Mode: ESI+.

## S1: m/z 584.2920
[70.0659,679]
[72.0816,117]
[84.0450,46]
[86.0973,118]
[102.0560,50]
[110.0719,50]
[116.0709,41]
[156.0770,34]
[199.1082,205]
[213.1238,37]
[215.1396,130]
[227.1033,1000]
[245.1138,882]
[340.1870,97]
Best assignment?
C26H42N5O10+; most likely C26H41N5O10 as [M+H]+. No structure assigned. Likely class: Polypeptides. Retention 6.9 min.
Fragment ions: m/z 70.0659 C4H8N+; m/z 72.0816 C4H10N+; m/z 84.0450 C4H6NO+; m/z 86.0973 C5H12N+; m/z 102.0560 C4H8NO2+; m/z 110.0719 C5H8N3+; m/z 116.0709 C5H10NO2+; m/z 199.1082 C9H15N2O3+; m/z 215.1396 C10H19N2O3+; m/z 227.1033 C10H15N2O4+; m/z 245.1138 C10H17N2O5+; m/z 340.1870 C16H26N3O5+

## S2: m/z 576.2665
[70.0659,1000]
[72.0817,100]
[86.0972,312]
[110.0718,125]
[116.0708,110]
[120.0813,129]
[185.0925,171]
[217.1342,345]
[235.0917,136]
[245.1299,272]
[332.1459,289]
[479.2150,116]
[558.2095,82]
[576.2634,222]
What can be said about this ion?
C27H38N5O9+; most likely C27H37N5O9 as [M+H]+. No structure assigned. Likely class: Polypeptides. Retention 6.9 min.
Fragment ions: m/z 70.0659 C4H8N+; m/z 72.0817 C4H10N+; m/z 86.0972 C5H12N+; m/z 110.0718 C5H8N3+; m/z 116.0708 C5H10NO2+; m/z 120.0813 C8H10N+; m/z 185.0925 C8H13N2O3+; m/z 217.1342 C13H17N2O+; m/z 245.1299 C14H17N2O2+; m/z 332.1459 C13H22N3O7+; m/z 479.2150 C22H31N4O8+; m/z 576.2634 precursor

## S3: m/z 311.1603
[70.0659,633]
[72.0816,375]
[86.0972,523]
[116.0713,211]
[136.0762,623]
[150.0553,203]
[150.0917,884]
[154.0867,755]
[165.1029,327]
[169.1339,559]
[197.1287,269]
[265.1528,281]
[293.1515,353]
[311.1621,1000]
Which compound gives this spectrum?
C15H23N2O5+; most likely C15H22N2O5 as [M+H]+. No structure assigned. Retention 6.9 min.
Fragment ions: m/z 70.0659 C4H8N+; m/z 72.0816 C4H10N+; m/z 86.0972 C5H12N+; m/z 116.0713 C5H10NO2+; m/z 136.0762 C8H10NO+; m/z 150.0553 C8H8NO2+; m/z 150.0917 C9H12NO+; m/z 154.0867 C8H12NO2+; m/z 165.1029 C9H13N2O+; m/z 169.1339 C9H17N2O+; m/z 197.1287 C10H17N2O2+; m/z 293.1515 C15H21N2O4+; m/z 311.1621 precursor

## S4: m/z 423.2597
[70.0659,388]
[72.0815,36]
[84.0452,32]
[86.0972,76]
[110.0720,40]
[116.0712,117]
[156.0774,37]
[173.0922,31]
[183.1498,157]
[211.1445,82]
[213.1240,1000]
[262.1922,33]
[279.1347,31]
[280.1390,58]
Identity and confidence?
C21H35N4O5+; most likely C21H34N4O5 as [M+H]+. No structure assigned. Likely class: Polypeptides. Retention 6.9 min.
Fragment ions: m/z 70.0659 C4H8N+; m/z 86.0972 C5H12N+; m/z 110.0720 C5H8N3+; m/z 116.0712 C5H10NO2+; m/z 183.1498 C10H19N2O+; m/z 211.1445 C11H19N2O2+; m/z 213.1240 C10H17N2O3+

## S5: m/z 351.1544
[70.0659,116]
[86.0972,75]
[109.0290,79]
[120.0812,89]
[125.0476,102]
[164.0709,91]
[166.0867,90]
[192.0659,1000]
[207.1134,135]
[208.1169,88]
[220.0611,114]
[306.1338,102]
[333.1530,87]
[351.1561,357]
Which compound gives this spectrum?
Tentative composition C17H23N2O6+. Retention 6.8 min.
Fragment ions: m/z 70.0659 C4H8N+; m/z 86.0972 C5H12N+; m/z 109.0290 C6H5O2+; m/z 120.0812 C8H10N+; m/z 125.0476 C6H7NO2+•; m/z 164.0709 C9H10NO2+; m/z 166.0867 C9H12NO2+; m/z 192.0659 C10H10NO3+; m/z 207.1134 C11H15N2O2+; m/z 220.0611 C11H10NO4+; m/z 351.1561 precursor

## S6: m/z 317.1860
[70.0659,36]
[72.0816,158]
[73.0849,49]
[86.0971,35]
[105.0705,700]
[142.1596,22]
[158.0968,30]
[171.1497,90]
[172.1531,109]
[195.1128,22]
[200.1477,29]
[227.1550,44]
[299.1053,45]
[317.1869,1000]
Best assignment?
Formula only (level 4): C18H24N2O3, [M+H]+. Retention 6.8 min.
Fragment ions: m/z 70.0659 C4H8N+; m/z 72.0816 C4H10N+; m/z 86.0971 C5H12N+; m/z 105.0705 C8H9+; m/z 158.0968 C11H12N+; m/z 171.1497 C9H19N2O+; m/z 227.1550 C15H19N2+; m/z 317.1869 precursor

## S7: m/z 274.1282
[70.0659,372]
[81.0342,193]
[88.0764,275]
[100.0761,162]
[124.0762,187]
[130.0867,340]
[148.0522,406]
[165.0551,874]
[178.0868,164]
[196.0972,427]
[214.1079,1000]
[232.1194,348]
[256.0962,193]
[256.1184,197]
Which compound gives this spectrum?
No annotation. Retention 6.9 min.

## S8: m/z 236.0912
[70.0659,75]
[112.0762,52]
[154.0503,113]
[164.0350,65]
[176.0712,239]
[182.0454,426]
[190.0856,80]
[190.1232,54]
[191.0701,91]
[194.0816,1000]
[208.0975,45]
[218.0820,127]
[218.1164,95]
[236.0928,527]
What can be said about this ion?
Ion formula C12H14NO4+; adduct and structure open. May be an in-source fragment. Retention 6.9 min.
Fragment ions: m/z 70.0659 C4H8N+; m/z 112.0762 C6H10NO+; m/z 154.0503 C7H8NO3+; m/z 164.0350 C8H6NO3+; m/z 176.0712 C10H10NO2+; m/z 182.0454 C8H8NO4+; m/z 194.0816 C10H12NO3+; m/z 208.0975 C11H14NO3+; m/z 218.0820 C12H12NO3+; m/z 236.0928 precursor

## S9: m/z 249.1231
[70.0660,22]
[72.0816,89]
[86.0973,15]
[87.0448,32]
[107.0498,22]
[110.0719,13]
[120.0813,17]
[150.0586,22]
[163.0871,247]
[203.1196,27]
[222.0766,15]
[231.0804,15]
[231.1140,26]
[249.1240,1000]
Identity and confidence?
Ion formula C13H17N2O3+; adduct and structure open. Retention 6.9 min.
Fragment ions: m/z 70.0660 C4H8N+; m/z 72.0816 C4H10N+; m/z 86.0973 C5H12N+; m/z 87.0448 C4H7O2+; m/z 107.0498 C7H7O+; m/z 120.0813 C8H10N+; m/z 163.0871 C9H11N2O+; m/z 203.1196 C12H15N2O+; m/z 231.1140 C13H15N2O2+; m/z 249.1240 precursor

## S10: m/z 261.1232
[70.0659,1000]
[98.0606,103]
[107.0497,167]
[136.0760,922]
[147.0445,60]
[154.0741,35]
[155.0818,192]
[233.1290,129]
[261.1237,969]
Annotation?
[M+H]+, C14H16N2O3, O=C1C(Cc2ccc(O)cc2)N=C(O)C2CCCN12, cyclo(tyrosyl-prolyl) [level 2] No standard was run, so an isomer is possible. (Organic acids and derivatives > Carboxylic acids and derivatives). Retention 6.9 min.
Fragment ions: m/z 70.0659 C4H8N+ pyrrolinium (proline/pyrrolidine immonium); m/z 98.0606 C5H8NO+; m/z 107.0497 C7H7O+ hydroxybenzyl; m/z 136.0760 C8H10NO+ tyrosine immonium; m/z 147.0445 C9H7O2+; m/z 155.0818 C7H11N2O2+; m/z 233.1290 C13H17N2O2+; m/z 261.1237 precursor

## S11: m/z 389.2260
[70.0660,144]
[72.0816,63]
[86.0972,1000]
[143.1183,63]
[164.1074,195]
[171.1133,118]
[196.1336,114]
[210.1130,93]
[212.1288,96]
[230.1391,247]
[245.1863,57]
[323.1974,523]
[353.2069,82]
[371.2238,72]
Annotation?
Ion formula C18H33N2O7+; adduct and structure open. Likely class: Carboxylic acids and derivatives. Retention 6.9 min.
Fragment ions: m/z 70.0660 C4H8N+; m/z 72.0816 C4H10N+; m/z 86.0972 C5H12N+; m/z 143.1183 C7H15N2O+; m/z 164.1074 C10H14NO+; m/z 171.1133 C8H15N2O2+; m/z 196.1336 C11H18NO2+; m/z 210.1130 C11H16NO3+; m/z 212.1288 C11H18NO3+; m/z 230.1391 C11H20NO4+; m/z 245.1863 C12H25N2O3+; m/z 323.1974 C17H27N2O4+

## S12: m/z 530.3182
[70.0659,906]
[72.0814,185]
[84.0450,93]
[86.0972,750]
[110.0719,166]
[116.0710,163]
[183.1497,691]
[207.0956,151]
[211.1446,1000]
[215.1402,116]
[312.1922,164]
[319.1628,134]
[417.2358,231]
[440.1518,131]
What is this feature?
C24H44N5O8+; most likely C24H43N5O8 as [M+H]+. No structure assigned. Likely class: Polypeptides. Retention 6.8 min.
Fragment ions: m/z 70.0659 C4H8N+; m/z 72.0814 C4H10N+; m/z 84.0450 C4H6NO+; m/z 86.0972 C5H12N+; m/z 110.0719 C5H8N3+; m/z 116.0710 C5H10NO2+; m/z 183.1497 C10H19N2O+; m/z 211.1446 C11H19N2O2+; m/z 215.1402 C10H19N2O3+; m/z 312.1922 C15H26N3O4+; m/z 319.1628 C12H23N4O6+; m/z 417.2358 C18H33N4O7+

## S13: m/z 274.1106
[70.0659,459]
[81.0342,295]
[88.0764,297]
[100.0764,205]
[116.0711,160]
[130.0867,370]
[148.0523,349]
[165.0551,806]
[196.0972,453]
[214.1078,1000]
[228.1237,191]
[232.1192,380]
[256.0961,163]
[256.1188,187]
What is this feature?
Precursor ion composition C12H20NO4S+; no structure assigned. Retention 6.9 min.
Fragment ions: m/z 70.0659 C4H8N+; m/z 81.0342 C5H5O+; m/z 88.0764 C4H10NO+; m/z 100.0764 C5H10NO+; m/z 116.0711 C5H10NO2+; m/z 130.0867 C6H12NO2+; m/z 148.0523 C9H8O2+•; m/z 165.0551 C9H9O3+; m/z 196.0972 C10H14NO3+; m/z 214.1078 C10H16NO4+; m/z 228.1237 C11H18NO4+

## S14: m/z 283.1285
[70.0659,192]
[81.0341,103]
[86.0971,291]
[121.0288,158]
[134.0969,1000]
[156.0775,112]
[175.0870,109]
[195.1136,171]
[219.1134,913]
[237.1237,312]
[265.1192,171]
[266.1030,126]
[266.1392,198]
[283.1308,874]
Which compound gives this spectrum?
C13H19N2O5+; most likely C13H18N2O5 as [M+H]+. No structure assigned. Retention 6.9 min.
Fragment ions: m/z 70.0659 C4H8N+; m/z 81.0341 C5H5O+; m/z 86.0971 C5H12N+; m/z 121.0288 C7H5O2+; m/z 134.0969 C9H12N+; m/z 175.0870 C10H11N2O+; m/z 195.1136 C10H15N2O2+; m/z 219.1134 C12H15N2O2+; m/z 237.1237 C12H17N2O3+; m/z 265.1192 C13H17N2O4+; m/z 266.1030 C13H16NO5+; m/z 283.1308 precursor

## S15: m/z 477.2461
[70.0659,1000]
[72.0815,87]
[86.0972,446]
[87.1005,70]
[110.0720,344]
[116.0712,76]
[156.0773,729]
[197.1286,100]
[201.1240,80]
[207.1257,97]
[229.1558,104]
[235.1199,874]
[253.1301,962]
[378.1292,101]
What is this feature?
C22H33N6O6+; most likely C22H32N6O6 as [M+H]+. No structure assigned. Likely class: Polypeptides. Retention 6.8 min.
Fragment ions: m/z 70.0659 C4H8N+; m/z 72.0815 C4H10N+; m/z 86.0972 C5H12N+; m/z 110.0720 C5H8N3+; m/z 116.0712 C5H10NO2+; m/z 156.0773 C6H10N3O2+; m/z 197.1286 C10H17N2O2+; m/z 201.1240 C9H17N2O3+; m/z 207.1257 C10H15N4O+; m/z 229.1558 C11H21N2O3+; m/z 235.1199 C11H15N4O2+; m/z 253.1301 C11H17N4O3+; m/z 378.1292 C15H18N6O6+•

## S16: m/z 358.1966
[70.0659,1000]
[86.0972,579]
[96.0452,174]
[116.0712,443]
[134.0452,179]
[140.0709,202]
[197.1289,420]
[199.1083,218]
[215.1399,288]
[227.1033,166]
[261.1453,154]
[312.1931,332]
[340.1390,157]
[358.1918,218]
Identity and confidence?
C16H28N3O6+; most likely C16H27N3O6 as [M+H]+. No structure assigned. Likely class: Carboxylic acids and derivatives. Retention 6.9 min.
Fragment ions: m/z 70.0659 C4H8N+; m/z 86.0972 C5H12N+; m/z 96.0452 C5H6NO+; m/z 116.0712 C5H10NO2+; m/z 134.0452 C4H8NO4+; m/z 140.0709 C7H10NO2+; m/z 197.1289 C10H17N2O2+; m/z 199.1083 C9H15N2O3+; m/z 215.1399 C10H19N2O3+; m/z 227.1033 C10H15N2O4+; m/z 261.1453 C11H21N2O5+; m/z 312.1931 C15H26N3O4+
Candidates for C16H27N3O6 [M+H]+, with the chance of each: 9% Glu-Leu-Pro, CC(C)CC(NC(=O)C(N)CCC(=O)O)C(=O)N1CCCC1C(=O)O; 5% Ile-Glu-Pro, CCC(C)C(N)C(=O)NC(CCC(=O)O)C(=O)N1CCCC1C(=O)O; 4% Leu-Glu-Pro, CC(C)CC(N)C(=O)NC(CCC(=O)O)C(=O)N1CCCC1C(=O)O; 3% Glu-Ile-Pro, CCC(C)C(NC(=O)C(N)CCC(=O)O)C(=O)N1CCCC1C(=O)O; 79% none of these

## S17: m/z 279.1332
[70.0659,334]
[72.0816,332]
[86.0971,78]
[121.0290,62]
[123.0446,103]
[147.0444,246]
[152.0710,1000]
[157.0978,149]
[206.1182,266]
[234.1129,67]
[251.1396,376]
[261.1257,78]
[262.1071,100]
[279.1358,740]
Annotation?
Ion formula C14H19N2O4+; adduct and structure open. Likely class: Carboxylic acids and derivatives. May be an in-source fragment. Retention 6.9 min.
Fragment ions: m/z 70.0659 C4H8N+; m/z 72.0816 C4H10N+; m/z 86.0971 C5H12N+; m/z 121.0290 C7H5O2+; m/z 123.0446 C7H7O2+; m/z 147.0444 C9H7O2+; m/z 152.0710 C8H10NO2+; m/z 157.0978 C7H13N2O2+; m/z 206.1182 C12H16NO2+; m/z 234.1129 C13H16NO3+; m/z 251.1396 C13H19N2O3+; m/z 279.1358 precursor

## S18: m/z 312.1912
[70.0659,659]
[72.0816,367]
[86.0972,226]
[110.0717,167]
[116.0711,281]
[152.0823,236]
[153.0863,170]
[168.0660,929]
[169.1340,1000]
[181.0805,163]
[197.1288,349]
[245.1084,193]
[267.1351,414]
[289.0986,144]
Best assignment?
C15H26N3O4+; most likely C15H25N3O4 as [M+H]+. No structure assigned. Retention 6.8 min.
Fragment ions: m/z 70.0659 C4H8N+; m/z 72.0816 C4H10N+; m/z 86.0972 C5H12N+; m/z 110.0717 C5H8N3+; m/z 116.0711 C5H10NO2+; m/z 152.0823 C7H10N3O+; m/z 168.0660 C8H10NO3+; m/z 169.1340 C9H17N2O+; m/z 197.1288 C10H17N2O2+; m/z 267.1351 C13H19N2O4+

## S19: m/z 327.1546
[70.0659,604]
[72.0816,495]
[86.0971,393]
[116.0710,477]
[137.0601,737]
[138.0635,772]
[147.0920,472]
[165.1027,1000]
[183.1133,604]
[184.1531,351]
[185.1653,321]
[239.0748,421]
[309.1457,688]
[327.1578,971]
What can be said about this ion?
Tentative composition C15H23N2O6+. Retention 6.8 min.
Fragment ions: m/z 70.0659 C4H8N+; m/z 72.0816 C4H10N+; m/z 86.0971 C5H12N+; m/z 116.0710 C5H10NO2+; m/z 137.0601 C8H9O2+; m/z 147.0920 C9H11N2+; m/z 165.1027 C9H13N2O+; m/z 183.1133 C9H15N2O2+; m/z 309.1457 C15H21N2O5+; m/z 327.1578 precursor

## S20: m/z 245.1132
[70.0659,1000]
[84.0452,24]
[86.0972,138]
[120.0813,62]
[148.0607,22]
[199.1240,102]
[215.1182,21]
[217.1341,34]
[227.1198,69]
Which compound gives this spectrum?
Ion formula C10H17N2O5+; adduct and structure open. Likely class: Carboxylic acids and derivatives. May be an in-source fragment. Retention 6.8 min.
Fragment ions: m/z 70.0659 C4H8N+; m/z 86.0972 C5H12N+; m/z 120.0813 C8H10N+

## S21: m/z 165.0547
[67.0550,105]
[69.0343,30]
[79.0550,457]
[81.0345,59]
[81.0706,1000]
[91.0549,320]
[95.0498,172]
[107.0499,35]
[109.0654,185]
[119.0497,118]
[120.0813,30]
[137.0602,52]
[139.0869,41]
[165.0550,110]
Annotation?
Ion formula C9H9O3+; adduct and structure open. Retention 6.9 min.
Fragment ions: m/z 67.0550 C5H7+; m/z 79.0550 C6H7+; m/z 81.0345 C5H5O+; m/z 81.0706 C6H9+; m/z 91.0549 C7H7+; m/z 95.0498 C6H7O+; m/z 109.0654 C7H9O+; m/z 119.0497 C8H7O+; m/z 137.0602 C8H9O2+; m/z 165.0550 precursor

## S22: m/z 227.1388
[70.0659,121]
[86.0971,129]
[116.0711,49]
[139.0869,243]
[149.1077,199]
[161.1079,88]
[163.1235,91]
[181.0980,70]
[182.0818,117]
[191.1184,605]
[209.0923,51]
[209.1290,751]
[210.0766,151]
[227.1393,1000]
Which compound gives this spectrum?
C11H19N2O3+; most likely C11H18N2O3 as [M+H]+. No structure assigned. Retention 6.9 min.
Fragment ions: m/z 70.0659 C4H8N+; m/z 86.0971 C5H12N+; m/z 116.0711 C5H10NO2+; m/z 139.0869 C7H11N2O+; m/z 149.1077 C9H13N2+; m/z 161.1079 C10H13N2+; m/z 163.1235 C10H15N2+; m/z 181.0980 C9H13N2O2+; m/z 182.0818 C9H12NO3+; m/z 191.1184 C11H15N2O+; m/z 209.1290 C11H17N2O2+; m/z 227.1393 precursor

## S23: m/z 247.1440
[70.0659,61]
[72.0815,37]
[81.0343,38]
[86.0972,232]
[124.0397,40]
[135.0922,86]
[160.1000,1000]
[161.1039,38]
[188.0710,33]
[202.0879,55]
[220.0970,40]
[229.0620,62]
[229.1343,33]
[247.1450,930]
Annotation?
Tentative composition C14H19N2O2+. Retention 6.9 min.
Fragment ions: m/z 70.0659 C4H8N+; m/z 86.0972 C5H12N+; m/z 135.0922 C8H11N2+; m/z 160.1000 C10H12N2+•; m/z 202.0879 C12H12NO2+; m/z 247.1450 precursor

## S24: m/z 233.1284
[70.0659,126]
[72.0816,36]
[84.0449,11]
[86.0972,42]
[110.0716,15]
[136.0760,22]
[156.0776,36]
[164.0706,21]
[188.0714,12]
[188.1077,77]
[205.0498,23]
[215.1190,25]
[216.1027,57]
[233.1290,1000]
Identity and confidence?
Ion formula C13H17N2O2+; adduct and structure open. Retention 6.9 min.
Fragment ions: m/z 70.0659 C4H8N+; m/z 72.0816 C4H10N+; m/z 84.0449 C4H6NO+; m/z 86.0972 C5H12N+; m/z 136.0760 C8H10NO+; m/z 164.0706 C9H10NO2+; m/z 188.0714 C11H10NO2+; m/z 188.1077 C12H14NO+; m/z 215.1190 C13H15N2O+; m/z 216.1027 C13H14NO2+; m/z 233.1290 precursor

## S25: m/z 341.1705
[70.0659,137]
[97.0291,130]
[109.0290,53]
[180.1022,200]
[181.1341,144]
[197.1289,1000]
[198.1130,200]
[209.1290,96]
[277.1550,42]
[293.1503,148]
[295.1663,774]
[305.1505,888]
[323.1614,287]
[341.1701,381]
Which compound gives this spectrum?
Ion formula C16H25N2O6+; adduct and structure open. Retention 6.8 min.
Fragment ions: m/z 70.0659 C4H8N+; m/z 97.0291 C5H5O2+; m/z 109.0290 C6H5O2+; m/z 180.1022 C10H14NO2+; m/z 181.1341 C10H17N2O+; m/z 197.1289 C10H17N2O2+; m/z 198.1130 C10H16NO3+; m/z 209.1290 C11H17N2O2+; m/z 277.1550 C15H21N2O3+; m/z 293.1503 C15H21N2O4+; m/z 295.1663 C15H23N2O4+; m/z 305.1505 C16H21N2O4+; m/z 323.1614 C16H23N2O5+; m/z 341.1701 precursor
Candidates for C16H24N2O6 [M+H]+, with the chance of each: 18% Miridesap, O=C(O)C1CCCN1C(=O)CCCCC(=O)N1CCCC1C(=O)O; 82% none of these

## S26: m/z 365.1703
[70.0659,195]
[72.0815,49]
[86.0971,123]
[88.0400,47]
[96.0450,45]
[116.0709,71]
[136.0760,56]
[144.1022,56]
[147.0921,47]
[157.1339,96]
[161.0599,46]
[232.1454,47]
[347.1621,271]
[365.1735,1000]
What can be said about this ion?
Tentative composition C18H25N2O6+. Retention 6.9 min.
Fragment ions: m/z 70.0659 C4H8N+; m/z 72.0815 C4H10N+; m/z 86.0971 C5H12N+; m/z 88.0400 C3H6NO2+; m/z 96.0450 C5H6NO+; m/z 116.0709 C5H10NO2+; m/z 136.0760 C8H10NO+; m/z 144.1022 C7H14NO2+; m/z 147.0921 C9H11N2+; m/z 157.1339 C8H17N2O+; m/z 161.0599 C10H9O2+; m/z 347.1621 C18H23N2O5+; m/z 365.1735 precursor

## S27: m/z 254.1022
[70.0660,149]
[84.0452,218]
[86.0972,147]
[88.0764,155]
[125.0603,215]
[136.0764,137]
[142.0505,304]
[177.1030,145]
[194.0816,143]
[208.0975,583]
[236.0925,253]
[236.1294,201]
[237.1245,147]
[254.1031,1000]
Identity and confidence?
C12H16NO5+; most likely C12H15NO5 as [M+H]+. No structure assigned. Retention 6.9 min.
Fragment ions: m/z 70.0660 C4H8N+; m/z 84.0452 C4H6NO+; m/z 86.0972 C5H12N+; m/z 88.0764 C4H10NO+; m/z 125.0603 C7H9O2+; m/z 136.0764 C8H10NO+; m/z 142.0505 C6H8NO3+; m/z 194.0816 C10H12NO3+; m/z 208.0975 C11H14NO3+; m/z 236.0925 C12H14NO4+; m/z 254.1031 precursor

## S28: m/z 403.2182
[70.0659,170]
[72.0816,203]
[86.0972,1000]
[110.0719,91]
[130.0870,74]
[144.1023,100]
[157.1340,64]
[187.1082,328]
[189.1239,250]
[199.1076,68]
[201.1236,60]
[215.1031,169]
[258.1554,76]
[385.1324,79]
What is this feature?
C17H31N4O7+; most likely C17H30N4O7 as [M+H]+. No structure assigned. Likely class: Polypeptides. Retention 6.9 min.
Fragment ions: m/z 70.0659 C4H8N+; m/z 72.0816 C4H10N+; m/z 86.0972 C5H12N+; m/z 110.0719 C5H8N3+; m/z 130.0870 C6H12NO2+; m/z 144.1023 C7H14NO2+; m/z 157.1340 C8H17N2O+; m/z 187.1082 C8H15N2O3+; m/z 189.1239 C8H17N2O3+; m/z 201.1236 C9H17N2O3+; m/z 215.1031 C9H15N2O4+

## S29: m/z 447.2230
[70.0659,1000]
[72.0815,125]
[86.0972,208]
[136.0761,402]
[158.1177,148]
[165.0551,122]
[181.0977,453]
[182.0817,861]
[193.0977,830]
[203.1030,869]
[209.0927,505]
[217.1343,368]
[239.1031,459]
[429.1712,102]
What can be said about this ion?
C22H31N4O6+; most likely C22H30N4O6 as [M+H]+. No structure assigned. Likely class: Polypeptides. Retention 6.8 min.
Fragment ions: m/z 70.0659 C4H8N+; m/z 72.0815 C4H10N+; m/z 86.0972 C5H12N+; m/z 136.0761 C8H10NO+; m/z 158.1177 C8H16NO2+; m/z 165.0551 C9H9O3+; m/z 181.0977 C9H13N2O2+; m/z 182.0817 C9H12NO3+; m/z 193.0977 C10H13N2O2+; m/z 203.1030 C8H15N2O4+; m/z 209.0927 C10H13N2O3+; m/z 217.1343 C13H17N2O+; m/z 239.1031 C11H15N2O4+

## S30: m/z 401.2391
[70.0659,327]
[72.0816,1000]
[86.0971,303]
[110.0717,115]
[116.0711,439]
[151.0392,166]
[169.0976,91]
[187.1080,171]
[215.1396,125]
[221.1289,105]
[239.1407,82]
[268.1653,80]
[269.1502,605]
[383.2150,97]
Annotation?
C18H33N4O6+; most likely C18H32N4O6 as [M+H]+. No structure assigned. Retention 6.9 min.
Fragment ions: m/z 70.0659 C4H8N+; m/z 72.0816 C4H10N+; m/z 86.0971 C5H12N+; m/z 110.0717 C5H8N3+; m/z 116.0711 C5H10NO2+; m/z 151.0392 C8H7O3+; m/z 169.0976 C8H13N2O2+; m/z 187.1080 C8H15N2O3+; m/z 215.1396 C10H19N2O3+; m/z 221.1289 C12H17N2O2+; m/z 239.1407 C12H19N2O3+; m/z 269.1502 C13H21N2O4+

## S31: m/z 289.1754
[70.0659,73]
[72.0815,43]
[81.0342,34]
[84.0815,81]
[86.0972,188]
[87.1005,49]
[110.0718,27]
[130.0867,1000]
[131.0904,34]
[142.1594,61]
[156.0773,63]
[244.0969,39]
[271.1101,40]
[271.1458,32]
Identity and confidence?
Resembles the [M+H]+ spectrum of ValylIsoleucine (CCC(C)C(NC(=O)C(N)C(C)C)C(=O)O, m/z 231.1703); the precursor differs by +C2H2O2. Ion C13H25N2O5+, neutral C13H24N2O5. The link is tentative. Retention 6.9 min.
Fragment ions: m/z 70.0659 C4H8N+; m/z 72.0815 C4H10N+; m/z 84.0815 C5H10N+; m/z 86.0972 C5H12N+; m/z 130.0867 C6H12NO2+

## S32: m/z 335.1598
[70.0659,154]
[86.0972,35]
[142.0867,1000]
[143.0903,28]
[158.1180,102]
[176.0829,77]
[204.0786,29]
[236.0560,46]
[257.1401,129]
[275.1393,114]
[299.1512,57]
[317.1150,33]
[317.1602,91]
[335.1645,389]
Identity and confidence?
C17H23N2O5+; most likely C17H22N2O5 as [M+H]+. No structure assigned. Likely class: Carboxylic acids and derivatives. Retention 6.9 min.
Fragment ions: m/z 70.0659 C4H8N+; m/z 142.0867 C7H12NO2+; m/z 158.1180 C8H16NO2+; m/z 236.0560 C11H10NO5+; m/z 257.1401 C13H21O5+; m/z 275.1393 C15H19N2O3+; m/z 335.1645 precursor

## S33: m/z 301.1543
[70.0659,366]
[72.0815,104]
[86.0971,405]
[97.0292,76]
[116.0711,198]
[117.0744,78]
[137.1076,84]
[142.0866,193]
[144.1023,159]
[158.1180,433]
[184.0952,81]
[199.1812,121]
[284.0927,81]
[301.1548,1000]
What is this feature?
Ion formula C17H21N2O3+; adduct and structure open. Retention 6.8 min.
Fragment ions: m/z 70.0659 C4H8N+; m/z 72.0815 C4H10N+; m/z 86.0971 C5H12N+; m/z 97.0292 C5H5O2+; m/z 116.0711 C5H10NO2+; m/z 137.1076 C8H13N2+; m/z 142.0866 C7H12NO2+; m/z 144.1023 C7H14NO2+; m/z 158.1180 C8H16NO2+; m/z 301.1548 precursor

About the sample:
Source given for the study: cereal vinegar sediment (food)
Instrument: Q Exactive HF-X
This injection: method: positive mode, HSS T3, Q Exactive HF-X; extract: 80% methanol; material: cereal vinegar sediment
Title: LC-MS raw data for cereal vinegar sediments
